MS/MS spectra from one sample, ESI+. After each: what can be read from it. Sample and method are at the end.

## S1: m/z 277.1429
277.143 100 C16H21O4+ precursor
231.138 52 C15H19O2+ loss of CH2O2
259.132 47
215.107 29 C14H15O2+ loss of C2H6O2
217.122 27 C14H17O2+ loss of C2H4O2
107.086 23 C8H11+
241.122 23 C16H17O2+ loss of 2 H2O
213.129 20
93.070 14 C7H9+
189.091 14 C12H13O2+ loss of C4H8O2
165.091 12 C10H13O2+
175.076 12 C11H11O2+
189.128 10
81.070 9 C6H9+
The ion is C16H21O4+. Estimated probability 0.99. tR 236 s.
Possible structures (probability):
0.23 CC(=CCC1=C(C)C(=O)C(C)=C(C)C1=O)CCC(=O)O as [M+H]+
0.13 CC1=C(C)C(=O)C(CCC2(C)CCC(=O)O2)=C(C)C1=O as [M+H]+
0.10 Tocopheronic acid, CC1=C(C)C(=O)C(CCC(C)(O)CCC(=O)O)=C(C)C1=O as [M+H-H2O]+
0.54 other

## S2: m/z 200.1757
60.056 100
71.086 28 C5H11+
74.097 26 C4H12N+
57.070 18 C4H9+
100.076 7 C5H10NO+
159.092 4
89.097 3
128.952 3
145.101 3
51.904 3
Ion C10H22N3O+, likely [M+H]+ of C10H21N3O; structure open. Estimated probability 0.99. tR 225 s.
Possible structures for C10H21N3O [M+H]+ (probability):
0.10 N-(diaminomethylidene)nonanamide, CCCCCCCCC(=O)N=C(N)N (in silico)
0.90 other

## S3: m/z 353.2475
353.248 100 C24H33O2+ precursor
335.237 20 C24H31O+ loss of H2O
157.101 14 C12H13+
211.148 12 C16H19+
159.117 12 C12H15+
145.101 9 C11H13+
95.086 9 C7H11+
317.226 8 C24H29+ loss of 2 H2O
225.163 8 C17H21+
107.085 7 C8H11+
81.070 7 C6H9+
197.132 7 C15H17+
199.148 6 C15H19+
183.117 6 C14H15+
The ion is C24H33O2+. May be an in-source fragment. Estimated probability 0.99. tR 257 s.

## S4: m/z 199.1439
139.112 100 C9H15O+ loss of CH4N2O
69.070 74 C5H9+
111.117 12 C8H15+ loss of C2H4N2O2
156.138 10 C9H18NO+ loss of HNCO
55.055 6 C4H7+
140.115 6
138.128 5 C9H16N+ loss of CH3NO2
87.019 3
86.096 3
70.074 2
The ion is C10H19N2O2+. Estimated probability 1.00. tR 253 s.

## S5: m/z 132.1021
86.097 100 C5H12N+ loss of CH2O2
72.937 35
113.964 23
90.948 14
105.070 12
59.050 10 C3H7O+ loss of C3H7NO
91.054 9
90.903 2
Ion C6H14NO2+, likely [M+H]+ of C6H13NO2; structure open. Likely class: Carboxylic acids and derivatives. Estimated probability 0.94. tR 207 s.
Possible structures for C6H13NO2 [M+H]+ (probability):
0.49 Isoleucine, CCC(C)C(N)C(=O)O
0.06 Leucine, CC(C)CC(N)C(=O)O
0.45 other

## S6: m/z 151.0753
151.075 100 C9H11O2+ precursor
123.080 35 C8H11O+ loss of CO
95.086 25 C7H11+ loss of C2O2
67.055 10 C5H7+ loss of C4H4O2
105.070 4 C8H9+ loss of CH2O2
81.070 3 C6H9+ loss of C3H2O2
93.070 2 C7H9+ loss of C2H2O2
69.034 2 C4H5O+ loss of C5H6O
124.084 2
95.049 2 C6H7O+ loss of C3H4O
108.057 1
123.045 1
91.054 1
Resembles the [M+H]+ spectrum of 4-Methylcatechol (Cc1ccc(O)c(O)c1, m/z 125.0597); the precursor differs by +C2H2. (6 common, 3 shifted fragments) So [M+H]+ of C9H10O2. Reads as C2H2 more (two carbons and a double bond). The link is tentative. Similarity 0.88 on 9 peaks. tR 256 s.

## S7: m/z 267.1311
250.105 100 C11H17NNaO4+ loss of NH3
267.131 81 C11H20N2NaO4+ precursor
83.022 19
223.142 12 C10H20N2NaO2+ loss of CO2
163.109 9 C9H16NaO+
251.108 8
157.061 5 C6H9N2O3+
Ion C11H20N2NaO4+, likely [M+Na]+ of C11H20N2O4; structure open. Estimated probability 0.98. tR 253 s.
Possible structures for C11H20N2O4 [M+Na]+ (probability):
0.25 2-(carbamoylcarbamoyl)-2-ethyl-3-methylhexanoic acid, CCCC(C)C(CC)(C(=O)O)C(=O)NC(N)=O
0.75 other

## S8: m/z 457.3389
86.097 100 C5H12N+
185.165 37 C10H21N2O+
213.160 27 C11H21N2O2+
245.187 23 C12H25N2O3+
72.081 12 C4H10N+
70.065 3
69.070 3
199.181 2
The ion is C23H45N4O5+. Estimated probability 1.00. tR 206 s.

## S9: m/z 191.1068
191.107 100 C12H15O2+ precursor
163.112 72 C11H15O+ loss of CO
145.101 36 C11H13+ loss of CH2O2
173.096 33 C12H13O+ loss of H2O
131.086 24 C10H11+ loss of C2H4O2
135.117 14 C10H15+ loss of C2O2
121.101 12 C9H13+ loss of C3H2O2
93.070 11 C7H9+ loss of C5H6O2
119.086 11 C9H11+ loss of C3H4O2
107.085 6 C8H11+ loss of C4H4O2
129.070 6 C10H9+ loss of C2H6O2
149.096 6 C10H13O+ loss of C2H2O
91.054 5 C7H7+
121.065 5 C8H9O+ loss of C4H6O
The ion is C12H15O2+. Estimated probability 1.00. tR 211 s.

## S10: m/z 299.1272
133.065 100 C9H9O+
107.049 68 C7H7O+
263.106 20 C18H15O2+ loss of 2 H2O
281.117 14 C18H17O3+ loss of H2O
149.060 8 C9H9O2+
245.096 8 C18H13O+ loss of 3 H2O
235.112 7 C17H15O+ loss of CH2O2 + H2O
299.127 7 C18H19O4+ precursor
145.065 6 C10H9O+
134.068 5
121.065 4 C8H9O+
105.070 4 C8H9+
159.081 4 C11H11O+
161.060 3 C10H9O2+
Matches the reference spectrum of Enterolactone. Formula C18H18O4, ion [M+H]+, structure O=C1OCC(Cc2cccc(O)c2)C1Cc1cccc(O)c1. A positional isomer or stereoisomer could give the same spectrum. tR 256 s.

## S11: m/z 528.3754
86.097 100 C5H12N+
185.129 92 C9H17N2O2+
157.133 60 C8H17N2O+
284.196 60 C14H26N3O3+
72.081 44 C4H10N+
185.165 14 C10H21N2O+
245.185 12 C12H25N2O3+
70.066 11 C4H8N+
213.159 10 C11H21N2O2+
252.121 8
84.081 7 C5H10N+
The ion is C26H50N5O6+. Likely class: Carboxylic acids and derivatives. Estimated probability 1.00. tR 214 s.

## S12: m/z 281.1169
133.065 100 C9H9O+
281.117 23 C18H17O3+ precursor
263.106 19 C18H15O2+ loss of H2O
149.060 9 C9H9O2+
107.049 8 C7H7O+
245.095 8
134.068 5
105.070 4 C8H9+
The ion is C18H17O3+. Likely class: Furanoid lignans. Estimated probability 0.98. tR 216 s.
Possible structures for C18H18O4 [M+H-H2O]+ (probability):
0.30 Enterolactone, O=C1OCC(Cc2cccc(O)c2)C1Cc1cccc(O)c1
0.70 other

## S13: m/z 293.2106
293.211 100 C18H29O3+ precursor
81.070 60 C6H9+
95.086 46 C7H11+
121.101 39 C9H13+
67.055 34 C5H7+
93.070 31 C7H9+
109.101 30 C8H13+
275.200 28 C18H27O2+ loss of H2O
133.101 25 C10H13+
107.086 24 C8H11+
79.054 24 C6H7+
69.070 19 C5H9+
147.117 17 C11H15+
135.117 16 C10H15+
The ion is C18H29O3+. Likely class: Fatty Acyls. Estimated probability 1.00. tR 257 s.

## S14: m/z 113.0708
96.044 100 C5H6NO+ loss of NH3
70.065 33 C4H8N+ loss of HNCO
113.071 30 C5H9N2O+ precursor
72.937 22
68.013 17 C3H2NO+ loss of C2H7N
90.948 8
71.952 6
97.048 3
68.050 3
97.028 2
Ion C5H9N2O+, likely [M+H]+ of C5H8N2O; structure open. Estimated probability 0.94. tR 237 s.

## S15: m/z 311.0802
311.080 100 C12H15N4O4S+ precursor
156.077 83 C6H10N3O2+
156.011 70 C6H6NO2S+
108.044 38 C6H6NO+
245.103 19 C12H13N4O2+ loss of H2O2S
218.023 13 C6H8N3O4S+ loss of C6H7N
92.049 6 C6H6N+
68.050 6
155.069 5
154.061 4 C6H8N3O2+
230.080 3
173.058 3
157.081 3
127.050 3 C5H7N2O2+
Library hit: Sulfadimethoxine; C12H14N4O4S; [M+H]+; c1(OC)nc(NS(=O)(=O)c2ccc(N)cc2)cc(OC)n1. Ambiguous: Sulfadoxine (COc1ncnc(NS(=O)(=O)c2ccc(N)cc2)c1OC) fits too. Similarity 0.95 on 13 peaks. tR 218 s.

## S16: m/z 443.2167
177.055 100 C10H9O3+
267.170 32 C14H23N2O3+
145.029 23 C9H5O2+
250.143 9 C14H20NO3+
72.081 4 C4H10N+
86.096 4 C5H12N+
109.101 4
The ion is C24H31N2O6+. Likely class: Cinnamic acids and derivatives. Estimated probability 0.95. tR 216 s.

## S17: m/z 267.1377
107.049 100 C7H7O+
267.138 27 C18H19O2+ precursor
133.065 27 C9H9O+
147.080 20 C10H11O+
159.081 13 C11H11O+
173.096 8 C12H13O+ loss of C6H6O
121.065 8 C8H9O+
135.080 2
157.061 2
The ion is C18H19O2+. Estimated probability 1.00. tR 222 s.

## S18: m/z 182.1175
122.096 100 C8H12N+ loss of C2H4O2
182.118 39 C10H16NO2+ precursor
140.068 16
113.071 11
118.967 10
164.107 9 C10H14NO+ loss of H2O
140.951 7
136.076 5 C8H10NO+ loss of C2H6O
113.964 4
116.972 3
121.101 3
56.965 3
74.097 2
Ion C10H16NO2+, likely [M+H]+ of C10H15NO2; structure open. Estimated probability 0.96. tR 247 s.

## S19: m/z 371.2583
353.248 100 C24H33O2+ loss of H2O
371.260 72 C24H35O3+ precursor
159.117 18 C12H15+
95.085 18 C7H11+
335.236 16 C24H31O+ loss of 2 H2O
354.251 14
197.133 13 C15H17+
211.148 12 C16H19+
157.101 12 C12H13+
81.070 11 C6H9+
145.101 11 C11H13+
93.070 10 C7H9+
175.112 9 C12H15O+
225.164 8 C17H21+
The ion is C24H35O3+. Likely class: Steroids and steroid derivatives. Estimated probability 1.00. tR 237 s.

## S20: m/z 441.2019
177.055 100 C10H9O3+ feruloyl acylium
265.155 26 C14H21N2O3+
145.028 25 C9H5O2+
178.059 5
117.033 4 C8H5O+
248.128 3 C14H18NO3+
89.107 3
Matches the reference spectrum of Diferuloyl putrescine. Formula C24H28N2O6, ion [M+H]+, structure COc1cc(C=CC(=O)NCCCCNC(=O)C=Cc2ccc(O)c(OC)c2)ccc1O. Compound class: Phenols. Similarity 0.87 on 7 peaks. tR 227 s.

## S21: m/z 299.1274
133.065 100 C9H9O+
107.049 68 C7H7O+
263.107 20 C18H15O2+ loss of 2 H2O
281.117 11 C18H17O3+ loss of H2O
179.034 9
134.068 9
245.096 8 C18H13O+ loss of 3 H2O
299.130 7 C18H19O4+ precursor
149.060 6 C9H9O2+
235.112 6 C17H15O+ loss of CH2O2 + H2O
121.065 5 C8H9O+
159.080 4 C11H11O+
145.065 3 C10H9O+
161.060 2 C10H9O2+
[M+H]+ of Enterolactone (C18H18O4); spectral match. O=C1OCC(Cc2cccc(O)c2)C1Cc1cccc(O)c1 A positional isomer or stereoisomer could give the same spectrum. (Furanoid lignans). tR 215 s.

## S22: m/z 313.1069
295.096 100 C18H15O4+ loss of H2O
313.107 60 C18H17O5+ precursor
253.086 52 C16H13O3+ loss of C2H4O2
267.101 52 C17H15O3+ loss of CH2O2
225.091 26 C15H13O2+ loss of C3H4O3
249.091 23 C17H13O2+ loss of CH2O2 + H2O
296.100 14
221.096 13 C16H13O+ loss of C2H4O4
277.085 11 C18H13O3+ loss of 2 H2O
254.090 6
107.049 6 C7H7O+
271.097 5 C16H15O4+ loss of C2H2O
268.105 4
207.080 4
Ion C18H17O5+, likely [M+H]+ of C18H16O5; structure open. Estimated probability 0.90. tR 204 s.

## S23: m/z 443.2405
443.240 100 C24H36NaO6+ precursor
425.229 33 C24H34NaO5+ loss of H2O
64.978 9
426.234 4
177.054 3 C10H9O3+
132.077 3
438.994 2
137.059 2 C8H9O2+
171.901 2
63.992 2
The ion is C24H36NaO6+. Estimated probability 0.96. tR 237 s.

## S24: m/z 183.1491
113.071 100 C5H9N2O+ loss of C5H10
96.044 18 C5H6NO+ loss of C5H13N
86.097 14 C5H12N+ loss of C5H7NO
183.149 9 C10H19N2O+ precursor
71.086 7 C5H11+
70.065 5 C4H8N+
155.154 5 C9H19N2+ loss of CO
114.074 3
The ion is C10H19N2O+. Estimated probability 1.00. tR 236 s.

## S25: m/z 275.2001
275.200 100 C18H27O2+ precursor
133.101 29 C10H13+
119.086 22 C9H11+
91.054 21 C7H7+
147.117 20 C11H15+
105.070 15 C8H9+
149.096 15 C10H13O+
131.086 14 C10H11+
121.101 14 C9H13+
67.055 13 C5H7+
81.070 13 C6H9+
93.070 12 C7H9+
79.054 11 C6H7+
257.190 11 C18H25O+ loss of H2O
The ion is C18H27O2+. Estimated probability 1.00. tR 257 s.

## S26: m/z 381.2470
59.050 100 C3H7O+
131.070 70 C6H11O3+
346.899 8
232.734 8
245.746 7
97.064 6 C6H9O+
81.885 6
77.995 6
58.011 5
The ion is C18H37O8+. Estimated probability 0.99. tR 234 s.
Possible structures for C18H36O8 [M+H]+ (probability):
0.14 CC(O)COC(C)COC(C)COC(C)C(=O)OC(C)COC(C)CO
0.05 CC(O)COC(C)COC(C)COC(C)COC(C)COC(C)C(=O)O (in silico)
0.81 other

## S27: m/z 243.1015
133.065 100 C9H9O+
123.044 80 C7H7O2+
107.049 49 C7H7O+ hydroxybenzyl
105.070 12 C8H9+
243.102 9 C15H15O3+ precursor
149.060 6 C9H9O2+ loss of C6H6O
134.068 5
124.048 3
137.060 2 C8H9O2+
121.065 2 C8H9O+
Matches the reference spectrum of Equol. Formula C15H14O3, ion [M+H]+, structure Oc1ccc(C2COc3cc(O)ccc3C2)cc1. Isomers are not excluded. (Phenylpropanoids and polyketides > Isoflavonoids). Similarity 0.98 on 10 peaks. tR 250 s.

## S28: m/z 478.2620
335.236 100 C24H31O+
307.242 93 C23H31+
126.022 70 C2H8NO3S+
95.085 54 C7H11+
325.251 54
253.196 52 C19H25+
478.261 45 C26H40NO5S+ precursor
353.248 44 C24H33O2+
157.101 42 C12H13+
159.117 42 C12H15+
317.226 39 C24H29+
147.118 36 C11H15+
131.086 35 C10H11+
203.180 35 C15H23+
The ion is C26H40NO5S+. Likely class: Steroids and steroid derivatives. Estimated probability 1.00. tR 229 s.

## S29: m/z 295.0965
295.096 100 C18H15O4+ precursor
267.102 47 C17H15O3+ loss of CO
249.091 29 C17H13O2+ loss of CH2O2
221.096 14 C16H13O+ loss of C2H2O3
277.086 11 C18H13O3+ loss of H2O
225.092 7 C15H13O2+ loss of C3H2O2
268.104 6
107.049 4 C7H7O+
253.085 3 C16H13O3+ loss of C2H2O
207.081 2 C15H11O+ loss of C3H4O3
231.081 2 C17H11O+ loss of CH2O2 + H2O
250.095 2
222.099 2
136.076 2
The ion is C18H15O4+. Estimated probability 1.00. tR 206 s.

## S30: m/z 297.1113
133.065 100 C9H9O+
297.112 26 C18H17O4+ precursor
232.928 17
279.101 13 C18H15O3+ loss of H2O
250.939 7
165.054 5 C9H9O3+
149.060 3
102.006 3
172.807 3
94.049 3
The ion is C18H17O4+. Estimated probability 1.00. tR 217 s.

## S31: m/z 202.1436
156.138 100 C9H18NO+ loss of CH2O2
86.097 57 C5H12N+
69.070 52 C5H9+
111.117 40 C8H15+ loss of C2H5NO3
71.086 20 C5H11+
157.122 17 C9H17O2+ loss of CH3NO
57.070 15 C4H9+
139.112 10 C9H15O+ loss of CH5NO2
72.081 7 C4H10N+
184.133 6 C10H18NO2+ loss of H2O
97.101 6 C7H13+
87.081 5 C5H11O+
157.142 4
114.055 4
Ion C10H20NO3+, likely [M+H]+ of C10H19NO3; structure open. Estimated probability 0.99. tR 254 s.

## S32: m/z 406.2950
406.295 100 C24H40NO4+ precursor
388.286 40 C24H38NO3+ loss of H2O
389.288 8
81.070 4 C6H9+
157.102 2 C12H13+
353.247 2 C24H33O2+ loss of 2 H2O + NH3
368.071 2
159.117 2 C12H15+
370.276 2
119.086 2 C9H11+
104.971 2
Ion C24H40NO4+, likely [M+H]+ of C24H39NO4; structure open. Estimated probability 0.86. tR 233 s.
Possible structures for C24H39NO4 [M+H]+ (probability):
0.14 CC(CCC(=O)O)C1CCC2C3NC(=O)CC4CC(O)CCC4(C)C3CCC12C
0.10 CC(CCC(=O)O)C1CCC2C3C(=NO)CC4CC(O)CCC4(C)C3CCC12C
0.04 CC(CCC(=O)O)C1CCC2C3CCC4CC(O)CCC4(C)C3CC(=O)NC12C
0.72 other

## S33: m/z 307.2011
182.118 100 C10H16NO2+
122.096 36 C8H12N+
247.180 18 C15H23N2O+ loss of C2H4O2
164.107 10 C10H14NO+
126.091 8 C7H12NO+
307.202 8 C17H27N2O3+ precursor
183.121 5
83.086 4 C6H11+
55.055 2
Ion formula probably C17H27N2O3+. Estimated probability 0.51. tR 246 s.

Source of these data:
Organism: Rattus
Acquired on: Q Exactive
Preparation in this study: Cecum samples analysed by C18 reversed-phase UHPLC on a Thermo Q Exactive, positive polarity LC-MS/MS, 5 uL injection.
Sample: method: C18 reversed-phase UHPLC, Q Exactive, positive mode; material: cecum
Study: SEED - Rat Cecum
Accession: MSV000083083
